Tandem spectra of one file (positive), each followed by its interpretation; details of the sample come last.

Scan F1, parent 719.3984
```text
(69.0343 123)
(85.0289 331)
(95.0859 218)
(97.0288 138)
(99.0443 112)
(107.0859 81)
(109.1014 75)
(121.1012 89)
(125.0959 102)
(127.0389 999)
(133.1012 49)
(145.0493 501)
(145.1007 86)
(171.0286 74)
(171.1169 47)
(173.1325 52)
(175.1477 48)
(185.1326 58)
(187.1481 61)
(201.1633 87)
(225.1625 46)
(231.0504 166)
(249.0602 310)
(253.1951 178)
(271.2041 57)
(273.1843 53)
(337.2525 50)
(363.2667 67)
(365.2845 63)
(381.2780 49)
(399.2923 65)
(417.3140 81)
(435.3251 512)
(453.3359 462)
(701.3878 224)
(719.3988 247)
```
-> Composition C39H59O12+; not identified further. (p = 0.91). RT = 414 s.
Peak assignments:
719.3988 = C39H59O12+ (precursor)
701.3878 = C39H57O11+ (H2O lost)
453.3359 = C30H45O3+
435.3251 = C30H43O2+
417.3140 = C30H41O+
381.2780 = C26H37O2+
365.2845 = C26H37O+
363.2667 = C26H35O+
337.2525 = C24H33O+
273.1843 = C18H25O2+
253.1951 = C19H25+
249.0602 = C9H13O8+
231.0504 = C9H11O7+
201.1633 = C15H21+
187.1481 = C14H19+
185.1326 = C14H17+
175.1477 = C13H19+
173.1325 = C13H17+
171.1169 = C13H15+
171.0286 = C7H7O5+
145.1007 = C11H13+
145.0493 = C6H9O4+
133.1012 = C10H13+
127.0389 = C6H7O3+
125.0959 = C8H13O+
109.1014 = C8H13+
107.0859 = C8H11+
99.0443 = C5H7O2+
97.0288 = C5H5O2+
95.0859 = C7H11+
85.0289 = C4H5O2+
69.0343 = C4H5O+

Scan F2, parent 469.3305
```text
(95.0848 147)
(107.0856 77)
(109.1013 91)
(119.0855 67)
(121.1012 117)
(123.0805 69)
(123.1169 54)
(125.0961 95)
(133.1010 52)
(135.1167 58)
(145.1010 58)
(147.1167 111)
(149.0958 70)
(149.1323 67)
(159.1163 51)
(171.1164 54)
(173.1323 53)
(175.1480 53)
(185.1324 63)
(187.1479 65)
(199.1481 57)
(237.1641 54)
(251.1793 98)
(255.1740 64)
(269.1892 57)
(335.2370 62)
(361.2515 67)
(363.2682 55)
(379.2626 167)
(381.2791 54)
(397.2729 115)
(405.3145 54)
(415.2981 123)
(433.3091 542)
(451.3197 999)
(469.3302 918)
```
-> Composition C30H45O4+; not identified further. Likely class: Steroids and steroid derivatives. (p = 1.00). RT = 411 s.
Peak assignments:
469.3302 = C30H45O4+ (precursor)
451.3197 = C30H43O3+ (H2O lost)
433.3091 = C30H41O2+ (2 H2O lost)
415.2981 = C30H39O+ (3 H2O lost)
405.3145 = C29H41O+ (CH2O2 + H2O lost)
397.2729 = C26H37O3+ (C4H8O lost)
381.2791 = C26H37O2+ (C4H8O2 lost)
379.2626 = C26H35O2+ (C4H10O2 lost)
363.2682 = C26H35O+
335.2370 = C24H31O+
269.1892 = C19H25O+
255.1740 = C18H23O+
251.1793 = C19H23+
237.1641 = C18H21+
199.1481 = C15H19+
187.1479 = C14H19+
185.1324 = C14H17+
175.1480 = C13H19+
173.1323 = C13H17+
171.1164 = C13H15+
159.1163 = C12H15+
149.1323 = C11H17+
149.0958 = C10H13O+
147.1167 = C11H15+
145.1010 = C11H13+
135.1167 = C10H15+
133.1010 = C10H13+
125.0961 = C8H13O+
123.1169 = C9H15+
123.0805 = C8H11O+
119.0855 = C9H11+
109.1013 = C8H13+
107.0856 = C8H11+
95.0848 = C7H11+

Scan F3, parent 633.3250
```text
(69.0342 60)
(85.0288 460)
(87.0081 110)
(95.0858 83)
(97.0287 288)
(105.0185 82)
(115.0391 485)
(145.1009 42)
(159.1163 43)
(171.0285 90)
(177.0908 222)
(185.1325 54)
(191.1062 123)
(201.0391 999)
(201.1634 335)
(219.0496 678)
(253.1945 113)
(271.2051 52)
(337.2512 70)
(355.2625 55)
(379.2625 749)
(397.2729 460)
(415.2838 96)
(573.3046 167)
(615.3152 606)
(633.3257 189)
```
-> Composition C34H49O11+; not identified further. Likely class: Steroids and steroid derivatives. (p = 0.98). RT = 413 s.
Peak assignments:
633.3257 = C34H49O11+ (precursor)
615.3152 = C34H47O10+ (H2O lost)
573.3046 = C32H45O9+ (C2H4O2 lost)
415.2838 = C26H39O4+
397.2729 = C26H37O3+
379.2625 = C26H35O2+
355.2625 = C24H35O2+
337.2512 = C24H33O+
271.2051 = C19H27O+
253.1945 = C19H25+
219.0496 = C8H11O7+
201.1634 = C15H21+
201.0391 = C8H9O6+
191.1062 = C12H15O2+
185.1325 = C14H17+
177.0908 = C11H13O2+
171.0285 = C7H7O5+
159.1163 = C12H15+
145.1009 = C11H13+
115.0391 = C5H7O3+
105.0185 = C3H5O4+
97.0287 = C5H5O2+
95.0858 = C7H11+
87.0081 = C3H3O3+
85.0288 = C4H5O2+
69.0342 = C4H5O+

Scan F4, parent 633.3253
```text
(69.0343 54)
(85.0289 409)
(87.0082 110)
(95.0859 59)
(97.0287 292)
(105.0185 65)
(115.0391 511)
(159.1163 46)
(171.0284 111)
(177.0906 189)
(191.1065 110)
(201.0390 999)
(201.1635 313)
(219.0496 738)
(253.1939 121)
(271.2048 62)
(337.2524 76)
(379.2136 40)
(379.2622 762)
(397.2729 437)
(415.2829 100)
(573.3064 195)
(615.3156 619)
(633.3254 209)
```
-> Composition C34H49O11+; not identified further. (p = 0.98). RT = 414 s.
Peak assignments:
633.3254 = C34H49O11+ (precursor)
615.3156 = C34H47O10+ (H2O lost)
573.3064 = C32H45O9+ (C2H4O2 lost)
415.2829 = C26H39O4+
397.2729 = C26H37O3+
379.2622 = C26H35O2+
379.2136 = C21H31O6+
337.2524 = C24H33O+
271.2048 = C19H27O+
219.0496 = C8H11O7+
201.1635 = C15H21+
201.0390 = C8H9O6+
191.1065 = C12H15O2+
177.0906 = C11H13O2+
171.0284 = C7H7O5+
159.1163 = C12H15+
115.0391 = C5H7O3+
105.0185 = C3H5O4+
97.0287 = C5H5O2+
95.0859 = C7H11+
87.0082 = C3H3O3+
85.0289 = C4H5O2+
69.0343 = C4H5O+

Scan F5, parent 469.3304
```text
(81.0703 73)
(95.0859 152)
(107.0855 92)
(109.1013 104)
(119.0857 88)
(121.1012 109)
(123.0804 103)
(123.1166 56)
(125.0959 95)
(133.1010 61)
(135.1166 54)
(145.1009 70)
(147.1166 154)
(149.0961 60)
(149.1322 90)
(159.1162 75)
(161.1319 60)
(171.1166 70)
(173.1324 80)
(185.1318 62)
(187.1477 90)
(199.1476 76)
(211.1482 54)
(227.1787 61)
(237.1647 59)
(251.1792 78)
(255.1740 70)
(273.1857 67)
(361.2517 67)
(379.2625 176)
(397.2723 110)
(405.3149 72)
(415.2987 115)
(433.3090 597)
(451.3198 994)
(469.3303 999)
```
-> Composition C30H45O4+; not identified further. Likely class: Steroids and steroid derivatives. (p = 1.00). RT = 411 s.
Peak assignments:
469.3303 = C30H45O4+ (precursor)
451.3198 = C30H43O3+ (H2O lost)
433.3090 = C30H41O2+ (2 H2O lost)
415.2987 = C30H39O+ (3 H2O lost)
405.3149 = C29H41O+ (CH2O2 + H2O lost)
397.2723 = C26H37O3+ (C4H8O lost)
379.2625 = C26H35O2+ (C4H10O2 lost)
273.1857 = C18H25O2+
255.1740 = C18H23O+
251.1792 = C19H23+
237.1647 = C18H21+
227.1787 = C17H23+
211.1482 = C16H19+
199.1476 = C15H19+
187.1477 = C14H19+
185.1318 = C14H17+
173.1324 = C13H17+
171.1166 = C13H15+
161.1319 = C12H17+
159.1162 = C12H15+
149.1322 = C11H17+
149.0961 = C10H13O+
147.1166 = C11H15+
145.1009 = C11H13+
135.1166 = C10H15+
133.1010 = C10H13+
125.0959 = C8H13O+
123.1166 = C9H15+
123.0804 = C8H11O+
119.0857 = C9H11+
109.1013 = C8H13+
107.0855 = C8H11+
95.0859 = C7H11+
81.0703 = C6H9+

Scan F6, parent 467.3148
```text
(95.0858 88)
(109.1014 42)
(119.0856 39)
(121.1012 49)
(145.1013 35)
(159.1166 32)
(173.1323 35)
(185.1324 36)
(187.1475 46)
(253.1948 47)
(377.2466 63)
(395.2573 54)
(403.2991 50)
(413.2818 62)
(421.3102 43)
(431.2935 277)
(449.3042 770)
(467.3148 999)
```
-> Composition C30H43O4+; not identified further. (p = 1.00). RT = 411 s.
Peak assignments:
467.3148 = C30H43O4+ (precursor)
449.3042 = C30H41O3+ (H2O lost)
431.2935 = C30H39O2+ (2 H2O lost)
421.3102 = C29H41O2+ (CH2O2 lost)
403.2991 = C29H39O+ (CH2O2 + H2O lost)
395.2573 = C26H35O3+ (C4H8O lost)
377.2466 = C26H33O2+ (C4H10O2 lost)
253.1948 = C19H25+
187.1475 = C14H19+
185.1324 = C14H17+
173.1323 = C13H17+
159.1166 = C12H15+
145.1013 = C11H13+
119.0856 = C9H11+
109.1014 = C8H13+
95.0858 = C7H11+

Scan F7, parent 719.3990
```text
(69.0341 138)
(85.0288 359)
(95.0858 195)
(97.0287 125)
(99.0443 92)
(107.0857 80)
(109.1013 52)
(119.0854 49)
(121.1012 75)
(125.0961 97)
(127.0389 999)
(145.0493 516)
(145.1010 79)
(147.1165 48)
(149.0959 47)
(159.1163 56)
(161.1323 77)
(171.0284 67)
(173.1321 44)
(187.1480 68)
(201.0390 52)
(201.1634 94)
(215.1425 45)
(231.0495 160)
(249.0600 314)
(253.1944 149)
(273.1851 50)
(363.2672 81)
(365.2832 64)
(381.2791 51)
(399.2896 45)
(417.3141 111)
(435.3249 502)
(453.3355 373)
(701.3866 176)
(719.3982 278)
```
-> Composition C39H59O12+; not identified further. (p = 0.91). RT = 412 s.
Peak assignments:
719.3982 = C39H59O12+ (precursor)
701.3866 = C39H57O11+ (H2O lost)
453.3355 = C30H45O3+
435.3249 = C30H43O2+
417.3141 = C30H41O+
399.2896 = C26H39O3+
381.2791 = C26H37O2+
365.2832 = C26H37O+
363.2672 = C26H35O+
273.1851 = C18H25O2+
253.1944 = C19H25+
249.0600 = C9H13O8+
231.0495 = C9H11O7+
215.1425 = C15H19O+
201.1634 = C15H21+
201.0390 = C8H9O6+
187.1480 = C14H19+
173.1321 = C13H17+
171.0284 = C7H7O5+
161.1323 = C12H17+
159.1163 = C12H15+
149.0959 = C10H13O+
147.1165 = C11H15+
145.1010 = C11H13+
145.0493 = C6H9O4+
127.0389 = C6H7O3+
125.0961 = C8H13O+
119.0854 = C9H11+
109.1013 = C8H13+
107.0857 = C8H11+
99.0443 = C5H7O2+
97.0287 = C5H5O2+
95.0858 = C7H11+
85.0288 = C4H5O2+
69.0341 = C4H5O+

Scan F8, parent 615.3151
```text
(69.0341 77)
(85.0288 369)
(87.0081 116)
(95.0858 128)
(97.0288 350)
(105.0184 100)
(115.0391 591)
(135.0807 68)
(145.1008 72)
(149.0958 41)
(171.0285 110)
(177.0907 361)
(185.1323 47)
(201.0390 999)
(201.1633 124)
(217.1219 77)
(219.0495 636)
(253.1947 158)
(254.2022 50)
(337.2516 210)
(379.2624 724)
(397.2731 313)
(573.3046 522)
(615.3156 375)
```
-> Composition C34H47O10+; not identified further. Another ion of the same compound would help confirm this. (p = 0.91). RT = 414 s.
Peak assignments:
615.3156 = C34H47O10+ (precursor)
573.3046 = C32H45O9+ (C2H2O lost)
397.2731 = C26H37O3+
379.2624 = C26H35O2+
337.2516 = C24H33O+
253.1947 = C19H25+
219.0495 = C8H11O7+
217.1219 = C14H17O2+
201.1633 = C15H21+
201.0390 = C8H9O6+
185.1323 = C14H17+
177.0907 = C11H13O2+
171.0285 = C7H7O5+
149.0958 = C10H13O+
145.1008 = C11H13+
135.0807 = C9H11O+
115.0391 = C5H7O3+
105.0184 = C3H5O4+
97.0288 = C5H5O2+
95.0858 = C7H11+
87.0081 = C3H3O3+
85.0288 = C4H5O2+
69.0341 = C4H5O+

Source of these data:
Sample origin: Actaea racemosa
Mass spectrometer: Orbitrap Fusion
This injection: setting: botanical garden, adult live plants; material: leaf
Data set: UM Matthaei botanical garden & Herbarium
Keywords: Plant peptides
